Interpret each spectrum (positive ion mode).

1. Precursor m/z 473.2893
81.034 100 C5H5O+
473.289 66 C28H41O6+ precursor
91.055 66 C7H7+
79.055 65 C6H7+
67.055 51 C5H7+
93.070 47 C7H9+
95.050 42 C6H7O+
81.070 41 C6H9+
105.070 40 C8H9+
147.117 30 C11H15+
-> The ion is C28H41O6+. Estimated probability 0.98. CE 27.5.

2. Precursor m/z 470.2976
70.066 100 C4H8N+
86.097 39 C5H12N+
183.149 23 C10H19N2O+
470.298 21 C22H40N5O6+ precursor
147.076 19 C5H11N2O3+
211.144 16 C11H19N2O2+
130.050 13 C5H8NO3+
357.213 12 C16H29N4O5+
84.081 12 C5H10N+
84.045 12 C4H6NO+
-> Ion C22H40N5O6+, likely [M+H]+ of C22H39N5O6; structure open. Likely class: Polypeptides. Estimated probability 0.97. CE 27.5.

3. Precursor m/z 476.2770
335.258 100
81.071 34 C6H9+
67.055 33 C5H7+
95.086 26 C7H11+
62.061 24 C2H8NO+
93.070 24 C7H9+
79.055 19 C6H7+
91.055 15 C7H7+
261.222 13 C18H29O+
109.101 11 C8H13+
-> LPE 18:3, C23H42NO7P, [M+H]+; lysophosphatidylethanolamine by its class-specific fragments. CE 27.5.

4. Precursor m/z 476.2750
433.233 100 C19H39NaO7P+
415.221 19
313.274 18 C19H37O3+
476.274 17 C21H44NNaO7P+ precursor
57.071 9 C4H9+
120.967 9
195.003 7 C3H9NaO6P+
71.086 6 C5H11+
85.102 4 C6H13+
95.086 4 C7H11+
-> C21H44NO7P, seen as [M+Na]+: LPE 16:0. Class: lysophosphatidylethanolamine. CE 27.5.

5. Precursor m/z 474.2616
333.243 100 C21H33O3+
67.055 55 C5H7+
91.055 45 C7H7+
81.071 42 C6H9+
93.070 39 C7H9+
95.086 35 C7H11+
79.055 34 C6H7+
105.070 29 C8H9+
69.071 23 C5H9+
119.086 23 C9H11+
-> lysophosphatidylethanolamine; LPE 18:4; C23H40NO7P; [M+H]+. CE 27.5.

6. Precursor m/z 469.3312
83.050 100 C5H7O+
121.101 32 C9H13+
469.331 27 C30H45O4+ precursor
105.070 26 C8H9+
371.258 22
81.071 21 C6H9+
107.086 18 C8H11+
145.101 17 C11H13+
93.070 17 C7H9+
159.117 17 C12H15+
-> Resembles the [M+H-H2O]+ spectrum of Alisol F 24-acetate (CC(=O)OC(C1CC(C)C2=C3CC(O)C4C5(C)CCC(=O)C(C)(C)C5CCC4(C)C3(C)CC2O1)C(C)(C)O, m/z 513.3575); the precursor differs by -C2H4O. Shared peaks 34, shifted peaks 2. Ion formula C30H45O4+. The link is tentative. CE 27.5.

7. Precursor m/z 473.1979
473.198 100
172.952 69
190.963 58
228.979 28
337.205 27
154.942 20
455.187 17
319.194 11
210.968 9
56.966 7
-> Not annotated. CE 27.5.

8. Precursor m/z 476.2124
193.122 100 C12H17O2+
85.029 71 C4H5O2+
105.019 48 C3H5O4+
175.112 43 C12H15O+
127.039 40 C6H7O3+
211.133 36 C12H19O3+
87.008 31 C3H3O3+
69.034 25 C4H5O+
133.101 22 C10H13+
93.070 21 C7H9+
-> Ion C21H34NO11+, likely [M+NH4]+ of C21H30O11; structure open. Estimated probability 0.99. CE 27.5.

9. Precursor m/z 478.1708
106.065 100
107.049 10 C7H7O+
212.107 2
-> The ion is best explained as C23H28NO10+. CE 27.5.

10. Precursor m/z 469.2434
81.071 100 C6H9+
95.086 85 C7H11+
109.102 74 C8H13+
105.070 73 C8H9+
119.086 73 C9H11+
107.086 67 C8H11+
93.070 66 C7H9+
85.029 60 C4H5O2+
159.117 60 C12H15+
121.101 58 C9H13+
-> Tentative composition C24H37O9+. Estimated probability 0.81. CE 27.5.

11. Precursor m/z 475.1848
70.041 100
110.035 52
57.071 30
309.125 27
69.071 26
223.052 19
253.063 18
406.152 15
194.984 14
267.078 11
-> Unknown. CE 27.5.

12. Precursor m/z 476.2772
335.258 100
67.055 33 C5H7+
81.071 32 C6H9+
93.070 25 C7H9+
95.086 19 C7H11+
79.055 18 C6H7+
91.055 12 C7H7+
107.086 9 C8H11+
109.101 8 C8H13+
55.055 8 C4H7+
-> LPE 18:3, C23H42NO7P, [M+H]+; lysophosphatidylethanolamine by its class-specific fragments. CE 27.5.

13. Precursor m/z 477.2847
227.128 100 C12H19O4+
93.070 59 C7H9+
81.071 58 C6H9+
105.070 50 C8H9+
163.112 50 C11H15O+
79.055 49 C6H7+
477.284 49 C27H41O7+ precursor
67.055 49 C5H7+
135.117 41 C10H15+
95.086 41 C7H11+
-> The ion is C27H41O7+. Estimated probability 0.96. CE 27.5.

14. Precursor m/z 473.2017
225.148 100 C13H21O3+
85.029 19 C4H5O2+
147.117 13 C11H15+
69.034 11 C4H5O+
165.127 10 C11H17O+
127.039 10 C6H7O3+
207.138 9 C13H19O2+
151.112 8 C10H15O+
61.029 8 C2H5O2+
105.070 8 C8H9+
-> The ion is C22H33O11+. Estimated probability 0.99. CE 27.5.

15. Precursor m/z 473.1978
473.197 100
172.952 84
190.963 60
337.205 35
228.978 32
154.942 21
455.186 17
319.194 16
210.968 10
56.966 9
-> Unassigned. CE 27.5.

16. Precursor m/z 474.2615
333.242 100
93.070 30 C7H9+
79.055 28 C6H7+
105.070 25 C8H9+
91.055 25 C7H7+
67.055 21 C5H7+
81.070 19 C6H9+
119.086 15 C9H11+
107.086 13 C8H11+
95.086 13 C7H11+
-> [M+H]+ of LPE 18:4, C23H40NO7P (rule-based lipid annotation). The chain is known only by its carbons and double bonds. CE 27.5.

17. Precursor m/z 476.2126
120.081 100
166.086 45 C9H12NO2+
103.055 9 C8H7+
131.049 3
84.045 3
107.050 3
149.060 2
473.013 2
93.070 2
-> Level 4: C21H34NO11+. CE 27.5.

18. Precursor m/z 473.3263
425.305 100 C28H41O3+
149.024 69 C8H5O3+
455.317 51 C29H43O4+
81.071 51 C6H9+
93.070 47 C7H9+
69.071 45 C5H9+
95.086 39 C7H11+
55.055 38 C4H7+
473.326 36 C29H45O5+ precursor
91.055 31 C7H7+
-> The ion is C29H45O5+. Estimated probability 1.00. CE 27.5.

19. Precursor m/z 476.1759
161.060 100 C10H9O2+
193.086 82 C11H13O3+
133.065 52 C9H9O+
105.070 45 C8H9+
85.029 17 C4H5O2+
127.039 10 C6H7O3+
115.054 9 C9H7+
69.034 7 C4H5O+
81.034 7 C5H5O+
109.029 6 C6H5O2+
-> Ion C20H30NO12+, likely [M+NH4]+ of C20H26O12; structure open. Likely class: Organooxygen compounds. Estimated probability 0.99. CE 27.5.
Chance of each structure for C20H26O12 [M+NH4]+: COc1cc(C=CCO)cc(OC)c1OC1OC(COC(=O)CC(=O)O)C(O)C(O)C1O (in silico): 0.20; other: 0.80

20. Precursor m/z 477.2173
107.049 100 C7H7O+
328.133 45
222.091 38 C15H12NO+
159.092 25 C10H11N2+
265.134 18 C17H17N2O+
248.107 10 C17H14NO+
236.107 9 C16H14NO+
130.065 8 C9H8N+
371.174 8
132.081 7 C9H10N+
-> Ion C31H29N2O3+, likely [M+H]+ of C31H28N2O3; structure open. Estimated probability 0.91. CE 27.5.

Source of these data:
Study organism: Cucurbita moschata
Instrument: Q Exactive
Study: Reference metabolome of Cucurbita moschata, several tissues, redundant spectra removed
